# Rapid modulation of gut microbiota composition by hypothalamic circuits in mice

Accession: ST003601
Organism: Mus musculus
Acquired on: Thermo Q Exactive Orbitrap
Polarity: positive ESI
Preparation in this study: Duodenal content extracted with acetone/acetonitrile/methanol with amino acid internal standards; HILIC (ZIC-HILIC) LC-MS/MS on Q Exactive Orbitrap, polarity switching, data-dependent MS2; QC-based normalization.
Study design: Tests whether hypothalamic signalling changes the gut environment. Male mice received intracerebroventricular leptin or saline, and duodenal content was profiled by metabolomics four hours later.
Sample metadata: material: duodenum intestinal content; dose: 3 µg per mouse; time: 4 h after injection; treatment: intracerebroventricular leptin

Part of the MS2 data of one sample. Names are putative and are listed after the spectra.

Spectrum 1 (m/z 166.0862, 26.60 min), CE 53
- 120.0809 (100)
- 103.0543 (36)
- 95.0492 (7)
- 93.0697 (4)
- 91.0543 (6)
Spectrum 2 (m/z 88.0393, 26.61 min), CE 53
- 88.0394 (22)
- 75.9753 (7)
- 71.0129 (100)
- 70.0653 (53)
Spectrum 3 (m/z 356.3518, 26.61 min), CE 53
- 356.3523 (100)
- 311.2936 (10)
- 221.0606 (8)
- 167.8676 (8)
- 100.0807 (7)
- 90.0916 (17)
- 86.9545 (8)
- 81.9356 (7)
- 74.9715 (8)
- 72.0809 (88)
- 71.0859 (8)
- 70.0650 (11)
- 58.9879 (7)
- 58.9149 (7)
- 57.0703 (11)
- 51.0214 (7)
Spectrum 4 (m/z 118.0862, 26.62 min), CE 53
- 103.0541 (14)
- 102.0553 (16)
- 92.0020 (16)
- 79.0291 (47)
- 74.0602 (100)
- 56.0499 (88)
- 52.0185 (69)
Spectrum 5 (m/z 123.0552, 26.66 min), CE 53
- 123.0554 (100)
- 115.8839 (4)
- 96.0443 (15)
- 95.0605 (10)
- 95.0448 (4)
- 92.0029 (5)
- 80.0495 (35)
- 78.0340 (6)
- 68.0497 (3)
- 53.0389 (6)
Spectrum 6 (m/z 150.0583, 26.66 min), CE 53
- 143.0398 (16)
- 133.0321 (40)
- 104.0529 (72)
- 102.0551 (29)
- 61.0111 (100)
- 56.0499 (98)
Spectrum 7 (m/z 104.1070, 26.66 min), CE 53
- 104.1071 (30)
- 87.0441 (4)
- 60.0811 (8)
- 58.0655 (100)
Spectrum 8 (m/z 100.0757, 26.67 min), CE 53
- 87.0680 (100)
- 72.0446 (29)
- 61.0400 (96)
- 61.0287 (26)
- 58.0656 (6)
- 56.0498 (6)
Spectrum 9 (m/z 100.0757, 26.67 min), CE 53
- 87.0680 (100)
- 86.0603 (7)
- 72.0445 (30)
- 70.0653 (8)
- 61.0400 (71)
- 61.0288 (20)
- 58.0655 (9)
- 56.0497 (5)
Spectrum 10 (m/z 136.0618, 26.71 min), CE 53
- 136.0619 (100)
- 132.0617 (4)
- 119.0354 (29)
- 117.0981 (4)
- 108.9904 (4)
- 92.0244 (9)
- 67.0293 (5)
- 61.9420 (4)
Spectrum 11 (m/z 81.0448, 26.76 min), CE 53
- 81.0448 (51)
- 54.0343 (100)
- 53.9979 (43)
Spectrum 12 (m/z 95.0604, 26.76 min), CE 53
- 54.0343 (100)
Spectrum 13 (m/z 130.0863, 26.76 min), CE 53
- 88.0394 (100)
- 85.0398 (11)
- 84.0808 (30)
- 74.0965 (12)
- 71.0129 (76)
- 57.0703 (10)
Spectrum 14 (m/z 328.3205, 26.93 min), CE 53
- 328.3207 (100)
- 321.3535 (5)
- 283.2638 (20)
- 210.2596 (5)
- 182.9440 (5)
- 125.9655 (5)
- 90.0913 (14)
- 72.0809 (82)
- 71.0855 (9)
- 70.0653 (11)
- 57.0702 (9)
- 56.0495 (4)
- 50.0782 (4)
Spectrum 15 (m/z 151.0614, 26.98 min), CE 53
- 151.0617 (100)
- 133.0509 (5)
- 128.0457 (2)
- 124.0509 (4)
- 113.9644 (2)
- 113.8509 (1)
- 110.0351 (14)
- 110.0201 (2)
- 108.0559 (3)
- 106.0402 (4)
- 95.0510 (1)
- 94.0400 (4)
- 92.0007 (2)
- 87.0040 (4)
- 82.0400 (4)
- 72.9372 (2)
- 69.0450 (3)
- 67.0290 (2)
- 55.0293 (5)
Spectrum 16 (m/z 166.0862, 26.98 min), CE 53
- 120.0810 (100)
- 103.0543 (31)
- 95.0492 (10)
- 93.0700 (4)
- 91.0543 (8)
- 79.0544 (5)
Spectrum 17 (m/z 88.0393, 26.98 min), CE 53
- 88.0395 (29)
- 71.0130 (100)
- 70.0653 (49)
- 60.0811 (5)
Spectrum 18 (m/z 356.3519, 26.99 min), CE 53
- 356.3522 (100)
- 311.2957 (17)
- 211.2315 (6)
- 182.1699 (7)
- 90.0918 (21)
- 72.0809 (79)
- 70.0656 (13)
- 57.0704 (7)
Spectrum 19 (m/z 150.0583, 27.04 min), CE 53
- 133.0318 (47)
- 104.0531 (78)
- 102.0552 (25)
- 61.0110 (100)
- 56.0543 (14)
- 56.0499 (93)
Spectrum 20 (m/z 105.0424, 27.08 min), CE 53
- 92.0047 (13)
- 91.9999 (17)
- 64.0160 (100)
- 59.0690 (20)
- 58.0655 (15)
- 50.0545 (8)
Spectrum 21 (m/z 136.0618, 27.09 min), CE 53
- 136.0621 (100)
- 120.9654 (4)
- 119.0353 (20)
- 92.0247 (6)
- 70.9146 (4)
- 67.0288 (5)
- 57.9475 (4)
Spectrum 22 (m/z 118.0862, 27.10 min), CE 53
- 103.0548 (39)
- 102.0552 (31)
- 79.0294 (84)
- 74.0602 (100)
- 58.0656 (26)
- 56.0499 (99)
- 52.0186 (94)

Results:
1 (166.0862): Level 2: Phenylalanine | C9H11NO2 | [M+H]+ | NC(Cc1ccccc1)C(=O)O. Compound class: Organic acids and derivatives / Carboxylic acids and derivatives.
Fragment ions: 91.0543 = C7H7+ benzyl/tropylium; 93.0697 = C7H9+ (*Cc1ccccc1); 95.0492 = C6H7O+ (C3H5NO lost); 103.0543 = C8H7+ (CH5NO2 lost); 120.0809 = C8H10N+ phenylalanine immonium
2 (88.0393): Ion formula C3H6NO2+; adduct and structure open.
Fragment ions: 71.0129 = C3H3O2+ (NH3 lost); 88.0394 = precursor
3 (356.3518): C22H46NO2+; most likely C22H45NO2 as [M+H]+. No structure assigned. Likely class: Fatty Acyls.
Candidates for C22H45NO2 [M+H]+, with the chance of each: 2-(dimethylamino)ethyl octadecanoate, CCCCCCCCCCCCCCCCCC(=O)OCCN(C)C: 0.28; 1-(dimethylamino)ethyl octadecanoate, CCCCCCCCCCCCCCCCCC(=O)OC(C)N(C)C: 0.04; other: 0.68
Fragment ions: 57.0703 = C4H9+; 70.0650 = C4H8N+; 71.0859 = C5H11+; 72.0809 = C4H10N+; 90.0916 = C4H12NO+; 356.3523 = precursor
4 (118.0862): Ion formula C5H12NO2+; adduct and structure open.
Fragment ions: 52.0185 = C3H2N+ (C2H10O2 lost); 56.0499 = C3H6N+ (C2H6O2 lost); 74.0602 = C3H8NO+ (C2H4O lost); 102.0553 = C4H8NO2+ (CH4 lost)
5 (123.0552): Tentative: Nicotinamide (C6H6N2O, [M+H]+), NC(=O)c1cccnc1, or a close isomer. Belongs to Organoheterocyclic compounds > Pyridines and derivatives.
Fragment ions: 53.0389 = C4H5+ (C2H2N2O lost); 68.0497 = C4H6N+ (C2HNO lost); 78.0340 = C5H4N+ (CH3NO lost); 80.0495 = C5H6N+ (HNCO lost); 96.0443 = C5H6NO+ (HCN lost); 123.0554 = precursor
6 (150.0583): Methionine, C5H11NO2S, [M+H]+, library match (level 2). SMILES CSCCC(N)C(=O)O. Class: Carboxylic acids and derivatives.
Fragment ions: 56.0499 = C3H6N+ (C2H6O2S lost); 61.0111 = C2H5S+ (C3H7NO2 lost); 102.0551 = C4H8NO2+ (CH4S lost); 104.0529 = C4H10NS+ (CH2O2 lost); 133.0321 = C5H9O2S+ (NH3 lost)
7 (104.1070): Ion formula C5H14NO+; adduct and structure open. Likely class: Organonitrogen compounds.
Fragment ions: 58.0655 = C3H8N+ (C2H6O lost); 60.0811 = C3H10N+ (C2H4O lost); 104.1071 = precursor
8 (100.0757): Ion formula C5H10NO+; adduct and structure open.
Fragment ions: 56.0498 = C3H6N+ (C2H4O lost); 58.0656 = C3H8N+ (C2H2O lost); 72.0446 = C3H6NO+ (C2H4 lost)
9 (100.0757): Ion formula C5H10NO+; adduct and structure open.
Fragment ions: 56.0497 = C3H6N+ (C2H4O lost); 58.0655 = C3H8N+ (C2H2O lost); 70.0653 = C4H8N+ (CH2O lost); 72.0445 = C3H6NO+ (C2H4 lost); 86.0603 = C4H8NO+ (CH2 lost)
10 (136.0618): Ion formula C5H6N5+; adduct and structure open.
Fragment ions: 67.0293 = C3H3N2+ (C2H3N3 lost); 92.0244 = C4H2N3+ (CH4N2 lost); 119.0354 = C5H3N4+ (NH3 lost); 136.0619 = precursor
11 (81.0448): C4H5N2+; most likely C4H4N2 as [M+H]+. No structure assigned.
Candidates for C4H4N2 [M+H]+, with the chance of each: Pyrimidine, c1cncnc1: 0.30; Pyrazine, c1cnccn1: 0.17; Succinonitrile, N#CCCC#N: 0.09; Pyridazine, c1ccnnc1: 0.08; cyclobut-3-ene-1,2-diimine, N=c1ccc1=N: 0.06; other: 0.30
Fragment ions: 54.0343 = C3H4N+ (HCN lost); 81.0448 = precursor
12 (95.0604): Ion formula C5H7N2+; adduct and structure open.
Fragment ions: 54.0343 = C3H4N+ (C2H3N lost)
13 (130.0863): C6H12NO2+; most likely C6H11NO2 as [M+H]+. No structure assigned.
Candidates for C6H11NO2 [M+H]+, with the chance of each: CC(C)NC(=O)C=CO (in silico): 0.09; 3-propoxyprop-2-enamide, CCCOC=CC(N)=O: 0.03; 3-hydroxy-N-propylprop-2-enamide, CCCNC(=O)C=CO: 0.03; other: 0.85
Fragment ions: 57.0703 = C4H9+ (C2H3NO2 lost); 71.0129 = C3H3O2+ (C3H9N lost); 74.0965 = C4H12N+ (C2O2 lost); 84.0808 = C5H10N+ (CH2O2 lost); 88.0394 = C3H6NO2+ (C3H6 lost)
14 (328.3205): C20H42NO2+; most likely C20H41NO2 as [M+H]+. No structure assigned. Likely class: Fatty Acyls.
Candidates for C20H41NO2 [M+H]+, with the chance of each: 2-(dimethylamino)ethyl hexadecanoate, CCCCCCCCCCCCCCCC(=O)OCCN(C)C: 0.16; 1-(dimethylamino)ethyl hexadecanoate, CCCCCCCCCCCCCCCC(=O)OC(C)N(C)C: 0.09; other: 0.75
Fragment ions: 56.0495 = C3H6N+; 57.0702 = C4H9+; 70.0653 = C4H8N+; 71.0855 = C5H11+; 72.0809 = C4H10N+; 90.0913 = C4H12NO+; 283.2638 = C18H35O2+ (C2H7N lost); 328.3207 = precursor
15 (151.0614): Ion formula C6H7N4O+; adduct and structure open. Likely class: Imidazopyrimidines.
Fragment ions: 55.0293 = C2H3N2+ (C4H4N2O lost); 67.0290 = C3H3N2+ (C3H4N2O lost); 69.0450 = C3H5N2+ (C3H2N2O lost); 82.0400 = C3H4N3+ (C3H3NO lost); 92.0007 = C4N2O+•; 94.0400 = C4H4N3+ (C2H3NO lost); 106.0402 = C5H4N3+ (CH3NO lost); 108.0559 = C5H6N3+ (HNCO lost); 110.0351 = C4H4N3O+ (C2H3N lost); 124.0509 = C5H6N3O+ (HCN lost); 133.0509 = C6H5N4+ (H2O lost); 151.0617 = precursor
16 (166.0862): Level 2: Phenylalanine | C9H11NO2 | [M+H]+ | NC(Cc1ccccc1)C(=O)O. (Organic acids and derivatives / Carboxylic acids and derivatives).
Fragment ions: 79.0544 = C6H7+ (*c1ccccc1); 91.0543 = C7H7+ benzyl/tropylium; 93.0700 = C7H9+ (*Cc1ccccc1); 95.0492 = C6H7O+ (C3H5NO lost); 103.0543 = C8H7+ (CH5NO2 lost); 120.0810 = C8H10N+ phenylalanine immonium
17 (88.0393): Ion formula C3H6NO2+; adduct and structure open.
Fragment ions: 71.0130 = C3H3O2+ (NH3 lost); 88.0395 = precursor
18 (356.3519): C22H46NO2+; most likely C22H45NO2 as [M+H]+. No structure assigned. Likely class: Fatty Acyls.
Candidates for C22H45NO2 [M+H]+, with the chance of each: 2-(dimethylamino)ethyl octadecanoate, CCCCCCCCCCCCCCCCCC(=O)OCCN(C)C: 0.28; 1-(dimethylamino)ethyl octadecanoate, CCCCCCCCCCCCCCCCCC(=O)OC(C)N(C)C: 0.04; other: 0.68
Fragment ions: 57.0704 = C4H9+; 70.0656 = C4H8N+; 72.0809 = C4H10N+; 90.0918 = C4H12NO+; 311.2957 = C20H39O2+ (C2H7N lost); 356.3522 = precursor
19 (150.0583): Putatively Methionine (C5H11NO2S, [M+H]+): C(=O)(O)C(N)CCSC. Class: Organic acids and derivatives / Carboxylic acids and derivatives.
Fragment ions: 56.0499 = C3H6N+ (C2H6O2S lost); 61.0110 = C2H5S+ (C3H7NO2 lost); 102.0552 = C4H8NO2+ (CH4S lost); 104.0531 = C4H10NS+ (CH2O2 lost); 133.0318 = C5H9O2S+ (NH3 lost)
20 (105.0424): Ion formula C4H6N2Na+; adduct and structure open. This ion alone may not settle the call.
Fragment ions: 64.0160 = C2H3NNa+ (C2H3N lost)
21 (136.0618): Ion formula C5H6N5+; adduct and structure open.
Fragment ions: 67.0288 = C3H3N2+ (C2H3N3 lost); 92.0247 = C4H2N3+ (CH4N2 lost); 119.0353 = C5H3N4+ (NH3 lost); 136.0621 = precursor
22 (118.0862): Ion formula C5H12NO2+; adduct and structure open.
Fragment ions: 52.0186 = C3H2N+ (C2H10O2 lost); 56.0499 = C3H6N+ (C2H6O2 lost); 58.0656 = C3H8N+ (C2H4O2 lost); 74.0602 = C3H8NO+ (C2H4O lost); 102.0552 = C4H8NO2+ (CH4 lost)
